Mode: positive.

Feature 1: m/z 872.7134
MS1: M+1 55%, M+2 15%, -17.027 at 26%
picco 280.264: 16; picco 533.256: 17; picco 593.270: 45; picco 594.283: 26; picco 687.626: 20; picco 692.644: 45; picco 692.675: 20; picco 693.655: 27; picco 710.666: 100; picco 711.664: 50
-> C50H98NO10+; most likely C50H97NO10 as [M+H]+. No structure assigned. (p = 0.94). RT 344 s. Collision energy 20.
Peak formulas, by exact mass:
- m/z 280.264 C18H34NO+
- m/z 692.644 C48H84O2+•
- m/z 692.675 C48H86NO+
- m/z 693.655 C48H85O2+
- m/z 710.666 C44H88NO5+
- m/z 711.664 C48H87O3+

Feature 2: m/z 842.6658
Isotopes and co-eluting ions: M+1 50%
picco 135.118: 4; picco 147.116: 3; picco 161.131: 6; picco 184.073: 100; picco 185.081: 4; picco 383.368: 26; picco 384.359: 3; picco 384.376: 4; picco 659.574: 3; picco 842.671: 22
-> Lipid: PC 40:2 (C48H92NO8P, [M+H]+). Only the total of carbons and double bonds is known. RT 345 s. Collision energy 20.
Peak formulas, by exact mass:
- m/z 184.073 C5H15NO4P+
- m/z 383.368 C28H47+
- m/z 842.671 C48H93NO8P+ precursor

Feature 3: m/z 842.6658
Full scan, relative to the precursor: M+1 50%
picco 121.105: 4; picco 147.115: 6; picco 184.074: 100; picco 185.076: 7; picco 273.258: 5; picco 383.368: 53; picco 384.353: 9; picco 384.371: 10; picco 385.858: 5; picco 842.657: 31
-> Fragments are those of a phosphatidylcholine. Mass fits PC 40:2, C48H92NO8P, as [M+H]+. Sum composition; the individual chains are not resolved. RT 346 s. Collision energy 20.
Peak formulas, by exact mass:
- m/z 184.074 C5H15NO4P+
- m/z 273.258 C20H33+
- m/z 383.368 C28H47+
- m/z 842.657 C48H93NO8P+ precursor

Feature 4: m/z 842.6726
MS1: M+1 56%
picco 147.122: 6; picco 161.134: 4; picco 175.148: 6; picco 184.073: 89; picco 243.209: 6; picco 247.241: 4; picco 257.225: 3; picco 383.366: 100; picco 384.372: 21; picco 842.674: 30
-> No annotation. RT 348 s. Collision energy 20.

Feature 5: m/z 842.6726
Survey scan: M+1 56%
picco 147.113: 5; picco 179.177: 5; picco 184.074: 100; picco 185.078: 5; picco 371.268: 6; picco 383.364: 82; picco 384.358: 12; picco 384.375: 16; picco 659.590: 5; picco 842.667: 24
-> Unknown. RT 348 s. Collision energy 20.

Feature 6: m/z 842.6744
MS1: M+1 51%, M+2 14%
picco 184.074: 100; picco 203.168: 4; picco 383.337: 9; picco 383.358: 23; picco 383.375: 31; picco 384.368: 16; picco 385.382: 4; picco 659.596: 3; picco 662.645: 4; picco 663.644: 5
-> Unassigned. RT 350 s. Collision energy 20.

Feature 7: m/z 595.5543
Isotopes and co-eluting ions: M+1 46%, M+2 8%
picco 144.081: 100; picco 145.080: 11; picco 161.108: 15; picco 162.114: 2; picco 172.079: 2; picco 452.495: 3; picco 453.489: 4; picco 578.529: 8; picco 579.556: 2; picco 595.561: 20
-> C40H71N2O+; most likely C40H70N2O as [M+H]+. No structure assigned. (p = 0.98). RT 351 s. Collision energy 20.
Candidates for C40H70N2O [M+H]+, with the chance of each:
- CCCCCCCCCCCCCCCCCCCCCCCCCCCCCC(=O)NCCc1c[nH]c2ccccc12 (in silico) 15%
- other 85%
Peak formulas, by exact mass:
- m/z 144.081 C10H10N+
- m/z 161.108 C10H13N2+
- m/z 578.529 C40H68NO+
- m/z 595.561 C40H71N2O+ precursor

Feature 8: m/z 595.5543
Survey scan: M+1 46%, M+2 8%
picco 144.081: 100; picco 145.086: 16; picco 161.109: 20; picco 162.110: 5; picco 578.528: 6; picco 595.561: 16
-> C40H71N2O+; most likely C40H70N2O as [M+H]+. No structure assigned. Class: Indoles and derivatives. (p = 0.99). RT 351 s. Collision energy 20.
Candidates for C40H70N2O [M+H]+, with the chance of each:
- CCCCCCCCCCCCCCCCCCCCCCCCCCCCCC(=O)NCCc1c[nH]c2ccccc12 (in silico) 15%
- other 85%
Peak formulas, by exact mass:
- m/z 144.081 C10H10N+
- m/z 578.528 C40H68NO+
- m/z 595.561 C40H71N2O+ precursor

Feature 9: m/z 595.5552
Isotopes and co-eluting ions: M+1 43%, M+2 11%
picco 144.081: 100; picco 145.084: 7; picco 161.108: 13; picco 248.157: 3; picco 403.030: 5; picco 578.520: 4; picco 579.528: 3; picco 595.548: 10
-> C40H71N2O+; most likely C40H70N2O as [M+H]+. No structure assigned. Class: Indoles and derivatives. (p = 0.99). RT 351 s. Collision energy 20.
Candidates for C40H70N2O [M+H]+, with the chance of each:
- CCCCCCCCCCCCCCCCCCCCCCCCCCCCCC(=O)NCCc1c[nH]c2ccccc12 (in silico) 15%
- other 85%
Peak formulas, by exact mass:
- m/z 144.081 C10H10N+
- m/z 161.108 C10H13N2+

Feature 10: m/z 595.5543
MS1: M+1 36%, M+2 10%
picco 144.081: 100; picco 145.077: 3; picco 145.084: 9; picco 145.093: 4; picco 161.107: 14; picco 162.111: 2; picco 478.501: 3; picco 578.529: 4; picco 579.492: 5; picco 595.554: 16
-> C40H71N2O+; most likely C40H70N2O as [M+H]+. No structure assigned. (p = 0.98). RT 353 s. Collision energy 20.
Candidates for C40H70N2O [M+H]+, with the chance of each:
- CCCCCCCCCCCCCCCCCCCCCCCCCCCCCC(=O)NCCc1c[nH]c2ccccc12 (in silico) 15%
- other 85%
Peak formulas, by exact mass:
- m/z 144.081 C10H10N+
- m/z 161.107 C10H13N2+
- m/z 578.529 C40H68NO+
- m/z 595.554 C40H71N2O+ precursor

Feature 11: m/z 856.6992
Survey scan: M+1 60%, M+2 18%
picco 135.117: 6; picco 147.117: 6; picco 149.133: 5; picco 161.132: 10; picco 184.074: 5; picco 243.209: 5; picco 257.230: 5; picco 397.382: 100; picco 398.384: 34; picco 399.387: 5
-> Lipid *OCC1OC(OC2CCC3(C)C(=CCC4C3CCC3(C)C(C(C)CCC(CC)C(C)C)CCC43)C2)C(O)C(O)C1O with * = one 18:2 acyl chain (C53H90O7, [M+NH4]+), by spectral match. Double-bond position and branching are not determined. RT 358 s. Collision energy 20.
Peak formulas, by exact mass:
- m/z 135.117 C10H15+
- m/z 147.117 C11H15+
- m/z 149.133 C11H17+
- m/z 161.132 C12H17+
- m/z 397.382 C29H49+

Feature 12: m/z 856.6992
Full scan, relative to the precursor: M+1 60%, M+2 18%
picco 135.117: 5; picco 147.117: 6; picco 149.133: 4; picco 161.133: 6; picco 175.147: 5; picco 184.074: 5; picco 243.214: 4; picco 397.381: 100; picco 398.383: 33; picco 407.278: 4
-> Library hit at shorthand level: *OCC1OC(OC2CCC3(C)C(=CCC4C3CCC3(C)C(C(C)CCC(CC)C(C)C)CCC43)C2)C(O)C(O)C1O with * = one 18:2 acyl chain | C53H90O7 | [M+NH4]+. The chain is known only by its carbons and double bonds. RT 358 s. Collision energy 20.
Peak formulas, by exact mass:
- m/z 135.117 C10H15+
- m/z 147.117 C11H15+
- m/z 149.133 C11H17+
- m/z 161.133 C12H17+
- m/z 175.147 C13H19+
- m/z 397.381 C29H49+
- m/z 407.278 C24H39O5+

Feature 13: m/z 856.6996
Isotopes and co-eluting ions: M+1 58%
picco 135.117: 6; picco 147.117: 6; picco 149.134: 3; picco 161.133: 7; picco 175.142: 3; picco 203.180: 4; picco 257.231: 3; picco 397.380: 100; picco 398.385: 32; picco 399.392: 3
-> [M+NH4]+ of *OCC1OC(OC2CCC3(C)C(=CCC4C3CCC3(C)C(C(C)CCC(CC)C(C)C)CCC43)C2)C(O)C(O)C1O with * = one 18:2 acyl chain, C53H90O7; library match, given at the level the spectrum supports. RT 359 s. Collision energy 20.
Peak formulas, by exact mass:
- m/z 135.117 C10H15+
- m/z 147.117 C11H15+
- m/z 161.133 C12H17+
- m/z 203.180 C15H23+
- m/z 397.380 C29H49+

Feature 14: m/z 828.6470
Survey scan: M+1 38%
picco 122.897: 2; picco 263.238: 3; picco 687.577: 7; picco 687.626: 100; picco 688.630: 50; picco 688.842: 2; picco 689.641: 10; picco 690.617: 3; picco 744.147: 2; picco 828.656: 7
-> [M+H]+ of PE 42:2, C47H90NO8P (rule-based lipid annotation). Only the total of carbons and double bonds is known. RT 359 s. Collision energy 20.
Peak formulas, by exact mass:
- m/z 687.626 C45H83O4+
- m/z 828.656 C47H91NO8P+ precursor

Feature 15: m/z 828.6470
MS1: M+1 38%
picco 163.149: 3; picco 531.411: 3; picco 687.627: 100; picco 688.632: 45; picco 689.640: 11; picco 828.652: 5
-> [M+H]+ of PE 42:2, C47H90NO8P (rule-based lipid annotation). RT 360 s. Collision energy 20.
Peak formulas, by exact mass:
- m/z 687.627 C45H83O4+
- m/z 828.652 C47H91NO8P+ precursor

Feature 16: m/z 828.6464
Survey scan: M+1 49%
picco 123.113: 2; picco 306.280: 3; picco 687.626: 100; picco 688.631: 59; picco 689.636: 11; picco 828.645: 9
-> PE 42:2, C47H90NO8P, [M+H]+; phosphatidylethanolamine by its class-specific fragments. Only the total of carbons and double bonds is known. RT 361 s. Collision energy 20.
Peak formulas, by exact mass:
- m/z 687.626 C45H83O4+
- m/z 828.645 C47H91NO8P+ precursor

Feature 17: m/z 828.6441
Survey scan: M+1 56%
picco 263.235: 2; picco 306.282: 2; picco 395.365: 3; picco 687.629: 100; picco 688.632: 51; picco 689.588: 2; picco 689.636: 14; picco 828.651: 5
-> Level 3: PE 42:2 | C47H90NO8P | [M+H]+. Sum composition; the individual chains are not resolved. RT 363 s. Collision energy 20.
Peak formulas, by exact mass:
- m/z 687.629 C45H83O4+
- m/z 688.632 C41H87NO4P+
- m/z 828.651 C47H91NO8P+ precursor

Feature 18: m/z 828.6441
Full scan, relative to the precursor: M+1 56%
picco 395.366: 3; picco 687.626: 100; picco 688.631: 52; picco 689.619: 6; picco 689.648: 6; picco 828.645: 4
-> Lipid: PE 42:2 (C47H90NO8P, [M+H]+). Sum composition; the individual chains are not resolved. RT 364 s. Collision energy 20.
Peak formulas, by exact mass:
- m/z 687.626 C45H83O4+
- m/z 689.619 C41H86O5P+
- m/z 689.648 C45H85O4+
- m/z 828.645 C47H91NO8P+ precursor

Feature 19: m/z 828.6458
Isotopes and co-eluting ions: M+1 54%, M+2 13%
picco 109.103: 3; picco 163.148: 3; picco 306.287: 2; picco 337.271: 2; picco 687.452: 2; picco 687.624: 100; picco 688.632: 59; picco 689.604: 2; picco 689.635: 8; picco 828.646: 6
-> Fragments are those of a phosphatidylethanolamine. Mass fits PE 42:2, C47H90NO8P, as [M+H]+. RT 365 s. Collision energy 20.
Peak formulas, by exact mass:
- m/z 688.632 C41H87NO4P+
- m/z 828.646 C47H91NO8P+ precursor

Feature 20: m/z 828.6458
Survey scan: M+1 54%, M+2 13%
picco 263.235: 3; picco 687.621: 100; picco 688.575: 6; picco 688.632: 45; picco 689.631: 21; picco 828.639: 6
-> Ion formula C47H91NO8P+; adduct and structure open. Class: Glycerophospholipids. (p = 0.99). RT 366 s. Collision energy 20.

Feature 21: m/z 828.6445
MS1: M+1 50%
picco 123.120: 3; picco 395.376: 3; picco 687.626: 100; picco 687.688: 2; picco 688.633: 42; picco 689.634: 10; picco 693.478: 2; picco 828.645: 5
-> [M+H]+ of PE 42:2, C47H90NO8P (rule-based lipid annotation). Only the total of carbons and double bonds is known. RT 367 s. Collision energy 20.
Peak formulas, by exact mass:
- m/z 687.626 C45H83O4+
- m/z 688.633 C41H87NO4P+
- m/z 828.645 C47H91NO8P+ precursor

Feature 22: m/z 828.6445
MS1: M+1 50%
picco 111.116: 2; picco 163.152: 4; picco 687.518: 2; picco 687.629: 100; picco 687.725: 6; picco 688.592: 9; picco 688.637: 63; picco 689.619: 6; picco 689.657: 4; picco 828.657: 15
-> Fragments are those of a phosphatidylethanolamine. Mass fits PE 42:2, C47H90NO8P, as [M+H]+. Sum composition; the individual chains are not resolved. RT 367 s. Collision energy 20.
Peak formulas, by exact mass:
- m/z 687.629 C45H83O4+
- m/z 688.637 C41H87NO4P+
- m/z 689.619 C41H86O5P+
- m/z 828.657 C47H91NO8P+ precursor

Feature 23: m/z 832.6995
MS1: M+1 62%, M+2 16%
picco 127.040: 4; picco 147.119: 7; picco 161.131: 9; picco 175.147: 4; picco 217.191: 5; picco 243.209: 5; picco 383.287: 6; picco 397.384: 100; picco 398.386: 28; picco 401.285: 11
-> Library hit: Sitoindoside I; C51H90O7; [M+NH4]+; CCCCCCCCCCCCCCCC(=O)OCC1OC(OC2CCC3(C)C(=CCC4C3CCC3(C)C(C(C)CCC(CC)C(C)C)CCC43)C2)C(O)C(O)C1O. Branching and double-bond position are not determined by this spectrum. RT 368 s. Collision energy 20.
Peak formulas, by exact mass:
- m/z 127.040 C6H7O3+
- m/z 175.147 C13H19+
- m/z 397.384 C29H49+
- m/z 401.285 C29H37O+

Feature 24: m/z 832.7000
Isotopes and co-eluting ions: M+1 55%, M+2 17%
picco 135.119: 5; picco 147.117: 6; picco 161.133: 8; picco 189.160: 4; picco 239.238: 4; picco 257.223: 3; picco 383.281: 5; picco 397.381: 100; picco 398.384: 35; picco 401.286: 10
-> Sitoindoside I, C51H90O7, [M+NH4]+, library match (level 2). SMILES CCCCCCCCCCCCCCCC(=O)OCC1OC(OC2CCC3(C)C(=CCC4C3CCC3(C)C(C(C)CCC(CC)C(C)C)CCC43)C2)C(O)C(O)C1O Branching and double-bond position are not determined by this spectrum. RT 370 s. Collision energy 20.
Peak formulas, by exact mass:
- m/z 147.117 C11H15+
- m/z 161.133 C12H17+
- m/z 239.238 C16H31O+
- m/z 383.281 C22H39O5+
- m/z 397.381 C29H49+
- m/z 401.286 C29H37O+

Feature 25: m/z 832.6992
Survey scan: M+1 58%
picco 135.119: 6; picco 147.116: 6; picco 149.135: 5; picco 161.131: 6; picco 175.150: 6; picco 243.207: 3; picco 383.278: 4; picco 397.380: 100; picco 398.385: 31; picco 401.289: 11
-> Neutral formula C51H90O7 ([M+NH4]+); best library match Sitoindoside I, SMILES CCCCCCCCCCCCCCCC(=O)OCC1OC(OC2CCC3(C)C(=CCC4C3CCC3(C)C(C(C)CCC(CC)C(C)C)CCC43)C2)C(O)C(O)C1O. Branching and double-bond position are not determined by this spectrum. RT 371 s. Collision energy 20.
Peak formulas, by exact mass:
- m/z 383.278 C22H39O5+
- m/z 397.380 C29H49+
- m/z 401.289 C22H41O6+

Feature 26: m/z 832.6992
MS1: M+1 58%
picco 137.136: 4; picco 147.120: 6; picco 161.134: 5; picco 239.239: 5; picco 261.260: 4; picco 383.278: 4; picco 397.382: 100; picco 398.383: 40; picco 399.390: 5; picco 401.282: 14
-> Level 2: Sitoindoside I | C51H90O7 | [M+NH4]+ | CCCCCCCCCCCCCCCC(=O)OCC1OC(OC2CCC3(C)C(=CCC4C3CCC3(C)C(C(C)CCC(CC)C(C)C)CCC43)C2)C(O)C(O)C1O The spectrum does not place double bonds or branches. RT 372 s. Collision energy 20.
Peak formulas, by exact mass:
- m/z 161.134 C12H17+
- m/z 261.260 C19H33+
- m/z 383.278 C22H39O5+
- m/z 397.382 C29H49+

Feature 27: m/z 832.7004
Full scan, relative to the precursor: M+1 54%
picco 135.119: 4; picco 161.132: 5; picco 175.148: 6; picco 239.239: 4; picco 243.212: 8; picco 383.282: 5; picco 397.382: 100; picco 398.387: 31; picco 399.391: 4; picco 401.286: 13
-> C51H90O7, seen as [M+NH4]+. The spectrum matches Sitoindoside I, CCCCCCCCCCCCCCCC(=O)OCC1OC(OC2CCC3(C)C(=CCC4C3CCC3(C)C(C(C)CCC(CC)C(C)C)CCC43)C2)C(O)C(O)C1O (MSI level 2). Chain isomers are possible. RT 373 s. Collision energy 20.
Peak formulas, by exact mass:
- m/z 161.132 C12H17+
- m/z 175.148 C13H19+
- m/z 243.212 C18H27+
- m/z 397.382 C29H49+
- m/z 401.286 C29H37O+

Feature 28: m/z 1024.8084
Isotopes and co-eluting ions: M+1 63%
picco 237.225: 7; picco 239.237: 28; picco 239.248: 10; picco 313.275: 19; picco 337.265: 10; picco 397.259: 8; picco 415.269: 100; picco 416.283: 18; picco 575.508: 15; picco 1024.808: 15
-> C59H110NO12+; most likely C59H106O12 as [M+NH4]+. No structure assigned. (p = 0.91). RT 385 s. Collision energy 20.
Candidates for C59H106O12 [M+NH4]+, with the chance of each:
- CCCCCC=CCC=CCCCCCCCC(=O)OCC(COC1OC(C(=O)O)C(O)C(O)C1OC(=O)CCCCCCCCCCCCCCC)OC(=O)CCCCCCCCCCCCCCC 50%
- CCCCCC=CCC=CCCCCCCCC(=O)OC(COC(=O)CCCCCCCCCCCCCCC)COC1OC(C(=O)O)C(O)C(O)C1OC(=O)CCCCCCCCCCCCCCC (in silico) 3%
- other 47%
Peak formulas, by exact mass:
- m/z 239.237 C16H31O+
- m/z 313.275 C19H37O3+
- m/z 397.259 C22H37O6+
- m/z 415.269 C22H39O7+
- m/z 1024.808 C59H110NO12+ precursor

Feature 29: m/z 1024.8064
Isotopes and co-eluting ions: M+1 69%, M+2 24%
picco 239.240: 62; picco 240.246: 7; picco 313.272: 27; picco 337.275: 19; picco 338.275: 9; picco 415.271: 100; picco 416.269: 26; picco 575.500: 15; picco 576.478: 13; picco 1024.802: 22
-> Ion formula C59H110NO12+; adduct and structure open. (p = 0.95). RT 385 s. Collision energy 20.
Peak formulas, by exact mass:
- m/z 313.272 C19H37O3+
- m/z 337.275 C21H37O3+
- m/z 416.269 C29H36O2+•
- m/z 575.500 C37H67O4+
- m/z 576.478 C36H64O5+•
- m/z 1024.802 C59H110NO12+ precursor

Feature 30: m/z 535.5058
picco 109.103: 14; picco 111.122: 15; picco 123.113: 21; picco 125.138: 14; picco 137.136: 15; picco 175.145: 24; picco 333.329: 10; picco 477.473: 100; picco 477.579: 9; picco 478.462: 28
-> Unknown. RT 395 s. Collision energy 20.

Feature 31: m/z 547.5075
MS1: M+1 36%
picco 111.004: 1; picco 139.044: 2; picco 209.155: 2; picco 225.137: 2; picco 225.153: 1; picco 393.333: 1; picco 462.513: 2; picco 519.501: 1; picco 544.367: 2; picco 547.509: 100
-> Unassigned. RT 398 s. Collision energy 20.

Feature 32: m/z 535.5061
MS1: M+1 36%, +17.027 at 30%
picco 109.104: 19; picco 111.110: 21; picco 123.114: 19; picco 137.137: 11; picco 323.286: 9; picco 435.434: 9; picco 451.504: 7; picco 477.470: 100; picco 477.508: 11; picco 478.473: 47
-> Not annotated. RT 399 s. Collision energy 20.

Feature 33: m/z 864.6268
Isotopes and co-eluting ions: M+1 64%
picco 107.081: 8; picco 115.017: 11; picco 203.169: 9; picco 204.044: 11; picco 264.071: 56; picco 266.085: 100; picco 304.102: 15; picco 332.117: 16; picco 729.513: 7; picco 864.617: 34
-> No annotation. RT 414 s. Collision energy 20.

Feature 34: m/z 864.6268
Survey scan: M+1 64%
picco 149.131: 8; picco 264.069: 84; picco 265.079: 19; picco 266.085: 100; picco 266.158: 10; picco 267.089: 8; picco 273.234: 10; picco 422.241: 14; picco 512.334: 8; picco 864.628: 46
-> No annotation. RT 414 s. Collision energy 20.

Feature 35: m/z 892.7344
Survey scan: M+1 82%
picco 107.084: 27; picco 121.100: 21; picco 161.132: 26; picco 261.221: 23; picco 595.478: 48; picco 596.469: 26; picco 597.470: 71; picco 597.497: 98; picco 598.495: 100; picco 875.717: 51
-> Ion formula C57H98NO6+; adduct and structure open. (p = 0.95). RT 444 s. Collision energy 20.
Peak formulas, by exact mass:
- m/z 161.132 C12H17+
- m/z 261.221 C18H29O+
- m/z 595.478 C35H65NO6+•
- m/z 596.469 C38H62NO4+
- m/z 598.495 C39H66O4+•
- m/z 875.717 C57H95O6+

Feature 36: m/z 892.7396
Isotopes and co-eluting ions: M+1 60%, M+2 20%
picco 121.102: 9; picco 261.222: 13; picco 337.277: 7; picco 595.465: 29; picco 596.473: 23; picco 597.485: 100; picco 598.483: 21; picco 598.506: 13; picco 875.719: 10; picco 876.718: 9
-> Ion formula C57H98NO6+; adduct and structure open. (p = 0.99). RT 445 s. Collision energy 20.
Peak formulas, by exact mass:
- m/z 121.102 C9H13+
- m/z 261.222 C18H29O+
- m/z 597.485 C39H65O4+
- m/z 598.483 C38H64NO4+
- m/z 598.506 C35H68NO6+

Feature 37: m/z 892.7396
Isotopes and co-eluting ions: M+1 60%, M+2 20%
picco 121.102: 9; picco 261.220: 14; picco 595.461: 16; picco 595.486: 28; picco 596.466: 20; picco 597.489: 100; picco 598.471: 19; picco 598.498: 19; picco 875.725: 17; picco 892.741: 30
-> Ion formula C57H98NO6+; adduct and structure open. Class: Glycerolipids. (p = 0.99). RT 445 s. Collision energy 20.
Peak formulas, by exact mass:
- m/z 121.102 C9H13+
- m/z 261.220 C18H29O+
- m/z 595.461 C38H61NO4+•
- m/z 596.466 C38H62NO4+
- m/z 597.489 C39H65O4+
- m/z 598.498 C39H66O4+•
- m/z 892.741 C57H98NO6+ precursor

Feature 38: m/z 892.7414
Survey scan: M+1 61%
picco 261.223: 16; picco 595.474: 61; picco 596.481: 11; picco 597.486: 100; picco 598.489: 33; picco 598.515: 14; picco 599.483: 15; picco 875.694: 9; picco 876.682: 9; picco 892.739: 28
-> Lipid: TG 54:8 (C57H94O6, [M+NH4]+). Sum composition; the individual chains are not resolved. RT 446 s. Collision energy 20.
Peak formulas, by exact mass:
- m/z 261.223 C18H29O+
- m/z 595.474 C39H63O4+
- m/z 596.481 C39H64O4+•
- m/z 597.486 C39H65O4+
- m/z 892.739 C57H98NO6+ precursor

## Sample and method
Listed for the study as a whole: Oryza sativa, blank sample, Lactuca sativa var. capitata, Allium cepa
Instrument: Waters Xevo G2 Q-Tof
Sample: tissue: leaf, stem; growth med: soil (promix and vermiculite); cultivar: Ooura futogobou; organism: Arctium lappa
Title: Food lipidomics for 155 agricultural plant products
